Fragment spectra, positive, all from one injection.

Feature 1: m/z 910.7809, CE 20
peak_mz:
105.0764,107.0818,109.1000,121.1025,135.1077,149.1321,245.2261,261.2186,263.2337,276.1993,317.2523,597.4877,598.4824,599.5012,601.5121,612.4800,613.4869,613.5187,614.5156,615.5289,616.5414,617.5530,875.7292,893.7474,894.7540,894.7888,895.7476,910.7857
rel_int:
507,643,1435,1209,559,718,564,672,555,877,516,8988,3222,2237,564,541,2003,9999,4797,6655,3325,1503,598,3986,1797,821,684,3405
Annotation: The ion is C58H104NO6+. Likely class: Glycerolipids. (p = 0.96). Observed at 8.1 min.
Peak assignments: 109.1000 C8H13+; 149.1321 C11H17+; 245.2261 C18H29+; 597.4877 C39H65O4+; 598.4824 C38H64NO4+; 599.5012 C39H67O4+; 613.5187 C40H69O4+; 614.5156 C39H68NO4+; 616.5414 C40H72O4+•; 894.7540 C57H100NO6+; 910.7857 C58H104NO6+ (precursor)

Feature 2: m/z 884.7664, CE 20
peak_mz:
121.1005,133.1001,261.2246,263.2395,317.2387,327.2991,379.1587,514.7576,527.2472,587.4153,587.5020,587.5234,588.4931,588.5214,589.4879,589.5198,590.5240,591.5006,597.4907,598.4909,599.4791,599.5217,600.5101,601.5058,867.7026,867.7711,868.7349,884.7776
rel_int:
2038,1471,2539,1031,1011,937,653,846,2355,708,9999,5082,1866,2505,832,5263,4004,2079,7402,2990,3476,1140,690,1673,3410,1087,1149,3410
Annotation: The ion is C56H102NO6+. (p = 0.95). Observed at 8.1 min.
Peak assignments: 133.1001 C10H13+; 587.5020 C38H67O4+; 587.5234 C35H71O6+; 588.5214 C34H70NO6+; 589.5198 C38H69O4+; 590.5240 C38H70O4+•; 591.5006 C37H67O5+; 597.4907 C39H65O4+; 598.4909 C39H66O4+•; 599.5217 C36H71O6+; 601.5058 C38H67NO4+•; 867.7711 C56H101NO5+•; 868.7349 C55H98NO6+; 884.7776 C56H102NO6+ (precursor)

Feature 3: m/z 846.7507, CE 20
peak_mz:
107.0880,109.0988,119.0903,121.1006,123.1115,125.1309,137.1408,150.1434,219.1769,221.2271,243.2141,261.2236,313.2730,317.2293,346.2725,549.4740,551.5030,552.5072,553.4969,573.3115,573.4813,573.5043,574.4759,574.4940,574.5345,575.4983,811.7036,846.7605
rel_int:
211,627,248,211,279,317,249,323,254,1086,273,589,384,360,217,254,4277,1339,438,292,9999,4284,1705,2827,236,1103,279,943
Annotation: Level 3: TG 50:3 | C53H96O6 | [M+NH4]+. Only the total of carbons and double bonds is known. Observed at 8.2 min.
Peak assignments: 221.2271 C16H29+; 551.5030 C35H67O4+; 573.5043 C34H69O6+; 574.4940 C37H66O4+•; 846.7605 C53H100NO6+ (precursor)

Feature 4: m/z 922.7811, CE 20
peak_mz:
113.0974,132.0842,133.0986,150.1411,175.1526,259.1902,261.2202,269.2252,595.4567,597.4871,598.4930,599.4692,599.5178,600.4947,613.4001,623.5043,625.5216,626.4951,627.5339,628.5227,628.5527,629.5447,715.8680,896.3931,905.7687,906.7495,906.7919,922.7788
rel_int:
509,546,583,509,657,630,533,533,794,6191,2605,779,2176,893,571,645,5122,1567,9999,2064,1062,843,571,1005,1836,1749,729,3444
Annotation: Lipid: TG 56:7 (C59H100O6, [M+NH4]+). Observed at 8.1 min.
Peak assignments: 259.1902 C14H27O4+; 261.2202 C18H29O+; 269.2252 C20H29+; 597.4871 C39H65O4+; 599.4692 C38H63O5+; 600.4947 C38H66NO4+; 623.5043 C41H67O4+; 625.5216 C41H69O4+; 627.5339 C41H71O4+; 628.5527 C37H74NO6+; 906.7495 C58H100NO6+; 922.7788 C59H104NO6+ (precursor)

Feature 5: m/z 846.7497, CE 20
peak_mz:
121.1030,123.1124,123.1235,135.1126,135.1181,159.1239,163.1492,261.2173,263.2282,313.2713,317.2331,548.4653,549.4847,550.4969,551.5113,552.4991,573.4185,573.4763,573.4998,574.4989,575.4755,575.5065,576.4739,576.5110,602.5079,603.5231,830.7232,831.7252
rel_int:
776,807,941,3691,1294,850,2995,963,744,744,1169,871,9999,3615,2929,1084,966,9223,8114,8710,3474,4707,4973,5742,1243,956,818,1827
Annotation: The ion is C53H100NO6+. (p = 0.96). Observed at 8.1 min.
Peak assignments: 313.2713 C19H37O3+; 317.2331 C17H33O5+; 548.4653 C34H62NO4+; 549.4847 C35H65O4+; 573.4763 C36H63NO4+•; 574.4989 C37H66O4+•; 575.5065 C37H67O4+; 576.4739 C36H64O5+•; 576.5110 C37H68O4+•; 830.7232 C52H96NO6+; 831.7252 C52H97NO6+•

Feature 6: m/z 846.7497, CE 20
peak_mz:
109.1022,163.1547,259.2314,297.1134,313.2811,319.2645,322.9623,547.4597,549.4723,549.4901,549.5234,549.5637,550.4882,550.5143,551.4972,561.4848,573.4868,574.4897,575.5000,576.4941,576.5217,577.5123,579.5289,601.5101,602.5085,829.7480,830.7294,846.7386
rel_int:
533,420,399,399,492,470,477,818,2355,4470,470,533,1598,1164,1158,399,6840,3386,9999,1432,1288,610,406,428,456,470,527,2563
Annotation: The ion is C53H100NO6+. (p = 0.99). Observed at 8.1 min.
Peak assignments: 109.1022 C8H13+; 319.2645 C21H35O2+; 549.4723 C34H63NO4+•; 549.4901 C35H65O4+; 549.5234 C36H69O3+; 549.5637 C37H73O2+; 573.4868 C37H65O4+; 575.5000 C37H67O4+; 576.4941 C36H66NO4+; 576.5217 C33H70NO6+

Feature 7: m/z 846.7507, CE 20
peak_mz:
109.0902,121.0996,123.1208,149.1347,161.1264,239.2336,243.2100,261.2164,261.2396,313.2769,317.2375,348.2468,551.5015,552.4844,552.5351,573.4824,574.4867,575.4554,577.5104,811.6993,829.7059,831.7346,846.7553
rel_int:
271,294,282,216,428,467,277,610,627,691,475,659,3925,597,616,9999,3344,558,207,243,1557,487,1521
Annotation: Level 3: TG 50:3 | C53H96O6 | [M+NH4]+. Sum composition; the individual chains are not resolved. Observed at 8.2 min.
Peak assignments: 551.5015 C35H67O4+; 552.5351 C35H70NO3+; 846.7553 C53H100NO6+ (precursor)

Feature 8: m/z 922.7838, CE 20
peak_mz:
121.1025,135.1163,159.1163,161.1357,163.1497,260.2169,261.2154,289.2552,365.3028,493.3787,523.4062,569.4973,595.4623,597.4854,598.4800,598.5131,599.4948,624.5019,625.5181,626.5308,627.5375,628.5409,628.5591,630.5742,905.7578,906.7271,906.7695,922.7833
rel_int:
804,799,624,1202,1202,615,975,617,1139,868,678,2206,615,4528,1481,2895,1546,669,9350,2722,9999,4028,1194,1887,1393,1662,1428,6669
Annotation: The ion is C59H104NO6+. Likely class: Glycerolipids. (p = 0.99). Observed at 8.1 min.
Peak assignments: 135.1163 C10H15+; 159.1163 C12H15+; 365.3028 C23H41O3+; 493.3787 C37H49+; 597.4854 C39H65O4+; 598.4800 C38H64NO4+; 624.5019 C40H66NO4+; 625.5181 C41H69O4+; 626.5308 C37H72NO6+; 627.5375 C41H71O4+; 905.7578 C59H101O6+; 906.7695 C59H102O6+•; 922.7833 C59H104NO6+ (precursor)

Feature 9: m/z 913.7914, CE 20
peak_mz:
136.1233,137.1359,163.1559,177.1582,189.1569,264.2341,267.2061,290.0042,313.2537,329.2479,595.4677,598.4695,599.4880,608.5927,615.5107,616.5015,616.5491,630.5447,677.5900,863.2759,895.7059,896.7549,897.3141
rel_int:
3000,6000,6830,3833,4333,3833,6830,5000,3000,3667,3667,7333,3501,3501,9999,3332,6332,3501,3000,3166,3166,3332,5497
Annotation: The ion is C57H105N2O6+. This ion alone may not settle the call. (p = 0.95). Observed at 8.2 min.
Peak assignments: 177.1582 C8H21N2O2+; 267.2061 C15H27N2O2+; 313.2537 C22H33O+; 329.2479 C22H33O2+; 595.4677 C34H63N2O6+; 598.4695 C37H62N2O4+•; 599.4880 C38H65NO4+•; 608.5927 C39H78NO3+; 615.5107 C38H67N2O4+; 616.5015 C39H68O5+•; 616.5491 C36H74NO6+; 630.5447 C40H72NO4+; 677.5900 C42H79NO5+•

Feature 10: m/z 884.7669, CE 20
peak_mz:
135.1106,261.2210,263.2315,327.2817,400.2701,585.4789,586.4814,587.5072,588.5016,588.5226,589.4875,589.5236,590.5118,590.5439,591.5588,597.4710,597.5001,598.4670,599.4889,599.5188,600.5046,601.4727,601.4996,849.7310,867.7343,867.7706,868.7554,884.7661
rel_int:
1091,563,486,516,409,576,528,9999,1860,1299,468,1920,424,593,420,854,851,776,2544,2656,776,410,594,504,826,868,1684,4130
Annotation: The ion is C56H102NO6+. Likely class: Glycerolipids. (p = 0.98). Observed at 8.1 min.
Peak assignments: 261.2210 C18H29O+; 400.2701 C21H38NO6+; 586.4814 C37H64NO4+; 588.5016 C37H66NO4+; 588.5226 C34H70NO6+; 590.5118 C37H68NO4+; 599.4889 C38H65NO4+•; 849.7310 C56H97O5+; 868.7554 C56H100O6+•; 884.7661 C56H102NO6+ (precursor)

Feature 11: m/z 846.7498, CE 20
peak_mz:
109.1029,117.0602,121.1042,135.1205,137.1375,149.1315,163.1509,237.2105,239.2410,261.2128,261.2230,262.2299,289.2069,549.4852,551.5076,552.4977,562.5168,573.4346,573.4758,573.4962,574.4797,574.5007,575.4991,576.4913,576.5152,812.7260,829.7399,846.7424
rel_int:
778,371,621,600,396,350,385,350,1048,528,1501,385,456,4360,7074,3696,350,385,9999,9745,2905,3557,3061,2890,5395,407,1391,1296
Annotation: The ion is C53H100NO6+. Likely class: Glycerolipids. (p = 0.96). Observed at 8.2 min.
Peak assignments: 549.4852 C35H65O4+; 552.4977 C34H66NO4+; 573.4758 C36H63NO4+•; 575.4991 C37H67O4+; 576.5152 C33H70NO6+

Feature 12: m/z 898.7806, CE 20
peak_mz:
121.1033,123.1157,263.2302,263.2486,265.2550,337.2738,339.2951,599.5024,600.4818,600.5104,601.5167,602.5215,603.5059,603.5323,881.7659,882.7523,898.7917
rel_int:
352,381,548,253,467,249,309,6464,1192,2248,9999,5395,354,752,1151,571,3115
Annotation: [M+NH4]+ of TG 54:5, C57H100O6 (rule-based lipid annotation). Only the total of carbons and double bonds is known. Observed at 8.2 min.
Peak assignments: 599.5024 C39H67O4+; 600.5104 C39H68O4+•; 601.5167 C39H69O4+; 603.5323 C39H71O4+; 882.7523 C56H100NO6+; 898.7917 C57H104NO6+ (precursor)

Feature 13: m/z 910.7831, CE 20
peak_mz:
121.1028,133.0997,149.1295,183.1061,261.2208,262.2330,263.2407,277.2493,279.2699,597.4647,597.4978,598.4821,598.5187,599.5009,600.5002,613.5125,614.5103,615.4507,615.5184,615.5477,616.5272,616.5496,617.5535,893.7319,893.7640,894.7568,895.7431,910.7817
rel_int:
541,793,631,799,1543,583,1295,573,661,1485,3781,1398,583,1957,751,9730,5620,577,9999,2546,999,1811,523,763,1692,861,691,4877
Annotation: The ion is C58H104NO6+. Likely class: Glycerolipids. (p = 0.92). Observed at 8.2 min.
Peak assignments: 261.2208 C18H29O+; 279.2699 C19H35O+; 598.4821 C38H64NO4+; 598.5187 C39H68NO3+; 599.5009 C39H67O4+; 600.5002 C38H66NO4+; 614.5103 C39H68NO4+; 615.5184 C39H69NO4+•; 616.5272 C39H70NO4+; 616.5496 C36H74NO6+; 893.7640 C58H101O6+; 894.7568 C57H100NO6+; 910.7817 C58H104NO6+ (precursor)

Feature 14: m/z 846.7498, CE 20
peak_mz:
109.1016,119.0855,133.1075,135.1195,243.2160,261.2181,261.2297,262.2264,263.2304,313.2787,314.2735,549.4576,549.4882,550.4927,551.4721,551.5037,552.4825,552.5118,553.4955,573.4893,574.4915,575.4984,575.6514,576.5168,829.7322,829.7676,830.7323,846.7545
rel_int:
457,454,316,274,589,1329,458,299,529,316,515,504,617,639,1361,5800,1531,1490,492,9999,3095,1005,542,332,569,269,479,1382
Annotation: [M+NH4]+ of TG 50:3, C53H96O6 (rule-based lipid annotation). Observed at 8.2 min.
Peak assignments: 109.1016 C8H13+; 119.0855 C9H11+; 549.4882 C35H65O4+; 551.5037 C35H67O4+; 573.4893 C37H65O4+; 575.6514 C41H83+; 829.7322 C53H97O6+; 846.7545 C53H100NO6+ (precursor)

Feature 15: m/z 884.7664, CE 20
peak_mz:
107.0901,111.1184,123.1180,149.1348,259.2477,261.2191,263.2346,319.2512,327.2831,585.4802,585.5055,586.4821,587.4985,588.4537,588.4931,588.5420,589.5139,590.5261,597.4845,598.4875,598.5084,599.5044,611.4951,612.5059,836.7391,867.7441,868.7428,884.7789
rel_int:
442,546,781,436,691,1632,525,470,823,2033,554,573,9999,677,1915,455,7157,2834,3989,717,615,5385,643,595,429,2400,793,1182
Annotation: Lipid: TG 53:5 (C56H98O6, [M+NH4]+). Sum composition; the individual chains are not resolved. Observed at 8.1 min.
Peak assignments: 261.2191 C18H29O+; 585.5055 C35H69O6+; 587.4985 C38H67O4+; 590.5261 C38H70O4+•; 597.4845 C39H65O4+; 599.5044 C39H67O4+; 867.7441 C56H99O6+; 868.7428 C55H98NO6+; 884.7789 C56H102NO6+ (precursor)

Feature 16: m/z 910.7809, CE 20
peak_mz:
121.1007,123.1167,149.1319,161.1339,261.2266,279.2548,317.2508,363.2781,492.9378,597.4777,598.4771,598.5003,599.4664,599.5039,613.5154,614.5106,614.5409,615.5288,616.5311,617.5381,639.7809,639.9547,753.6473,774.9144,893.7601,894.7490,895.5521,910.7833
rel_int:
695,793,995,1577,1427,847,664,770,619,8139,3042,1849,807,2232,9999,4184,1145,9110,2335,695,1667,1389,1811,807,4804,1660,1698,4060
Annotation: The ion is C58H104NO6+. (p = 0.95). Observed at 8.1 min.
Peak assignments: 123.1167 C9H15+; 149.1319 C11H17+; 597.4777 C38H63NO4+•; 598.5003 C35H68NO6+; 599.4664 C38H63O5+; 599.5039 C39H67O4+; 613.5154 C40H69O4+; 614.5106 C39H68NO4+; 893.7601 C58H101O6+; 894.7490 C57H100NO6+; 910.7833 C58H104NO6+ (precursor)

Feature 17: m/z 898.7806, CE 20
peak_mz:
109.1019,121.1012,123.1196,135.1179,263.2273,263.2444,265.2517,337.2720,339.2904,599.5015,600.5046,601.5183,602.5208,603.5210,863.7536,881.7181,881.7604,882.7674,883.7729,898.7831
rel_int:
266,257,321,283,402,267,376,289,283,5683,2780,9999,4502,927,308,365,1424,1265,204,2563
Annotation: [M+NH4]+ of TG 54:5, C57H100O6 (rule-based lipid annotation). Sum composition; the individual chains are not resolved. Observed at 8.2 min.
Peak assignments: 599.5015 C39H67O4+; 601.5183 C39H69O4+; 881.7604 C57H101O6+; 882.7674 C57H102O6+•; 898.7831 C57H104NO6+ (precursor)

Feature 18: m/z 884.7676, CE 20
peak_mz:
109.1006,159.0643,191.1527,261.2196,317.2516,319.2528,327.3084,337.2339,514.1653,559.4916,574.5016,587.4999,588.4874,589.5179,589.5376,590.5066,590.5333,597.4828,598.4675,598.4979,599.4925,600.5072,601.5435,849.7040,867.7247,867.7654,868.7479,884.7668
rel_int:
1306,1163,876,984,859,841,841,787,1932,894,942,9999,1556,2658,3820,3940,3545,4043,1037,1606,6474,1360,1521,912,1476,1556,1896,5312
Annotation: The ion is C56H102NO6+. (p = 0.97). Observed at 8.2 min.
Peak assignments: 109.1006 C8H13+; 159.0643 C7H11O4+; 261.2196 C18H29O+; 559.4916 C33H67O6+; 574.5016 C33H68NO6+; 587.4999 C38H67O4+; 589.5179 C38H69O4+; 589.5376 C35H73O6+; 590.5333 C34H72NO6+; 597.4828 C39H65O4+; 598.4979 C39H66O4+•; 599.4925 C38H65NO4+•; 600.5072 C39H68O4+•; 867.7654 C56H101NO5+•; 868.7479 C56H100O6+•; 884.7668 C56H102NO6+ (precursor)

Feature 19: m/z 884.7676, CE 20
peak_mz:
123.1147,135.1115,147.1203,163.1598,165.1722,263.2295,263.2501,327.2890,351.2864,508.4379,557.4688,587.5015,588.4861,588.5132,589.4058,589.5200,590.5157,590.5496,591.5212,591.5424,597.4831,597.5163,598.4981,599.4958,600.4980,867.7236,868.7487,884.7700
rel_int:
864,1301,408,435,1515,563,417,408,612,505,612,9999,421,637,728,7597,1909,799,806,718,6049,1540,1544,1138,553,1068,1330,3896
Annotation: Lipid: TG 53:5 (C56H98O6, [M+NH4]+). Only the total of carbons and double bonds is known. Observed at 8.2 min.
Peak assignments: 327.2890 C20H39O3+; 351.2864 C22H39O3+; 508.4379 C31H58NO4+; 587.5015 C38H67O4+; 589.5200 C38H69O4+; 590.5157 C37H68NO4+; 590.5496 C38H72NO3+; 597.4831 C39H65O4+; 598.4981 C39H66O4+•; 868.7487 C56H100O6+•; 884.7700 C56H102NO6+ (precursor)

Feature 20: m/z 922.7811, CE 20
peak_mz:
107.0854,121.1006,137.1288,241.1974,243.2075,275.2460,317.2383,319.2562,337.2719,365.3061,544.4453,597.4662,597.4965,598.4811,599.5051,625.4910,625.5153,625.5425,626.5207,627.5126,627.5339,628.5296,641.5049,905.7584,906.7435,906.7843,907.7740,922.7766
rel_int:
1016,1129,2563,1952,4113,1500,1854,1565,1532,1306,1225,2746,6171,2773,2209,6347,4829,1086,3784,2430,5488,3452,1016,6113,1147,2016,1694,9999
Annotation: Level 4: C59H104NO6+. Observed at 8.1 min.
Peak assignments: 107.0854 C8H11+; 337.2719 C21H37O3+; 365.3061 C23H41O3+; 544.4453 C35H60O4+•; 598.4811 C38H64NO4+; 599.5051 C39H67O4+; 625.5153 C41H69O4+; 627.5339 C41H71O4+; 628.5296 C40H70NO4+; 641.5049 C40H67NO5+•; 905.7584 C59H101O6+; 922.7766 C59H104NO6+ (precursor)

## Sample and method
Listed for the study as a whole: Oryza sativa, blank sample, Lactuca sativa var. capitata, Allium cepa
MS platform: Waters Xevo G2 Q-Tof
This injection: tissue: leaf, stem; organism: Glehnia littoralis
Project: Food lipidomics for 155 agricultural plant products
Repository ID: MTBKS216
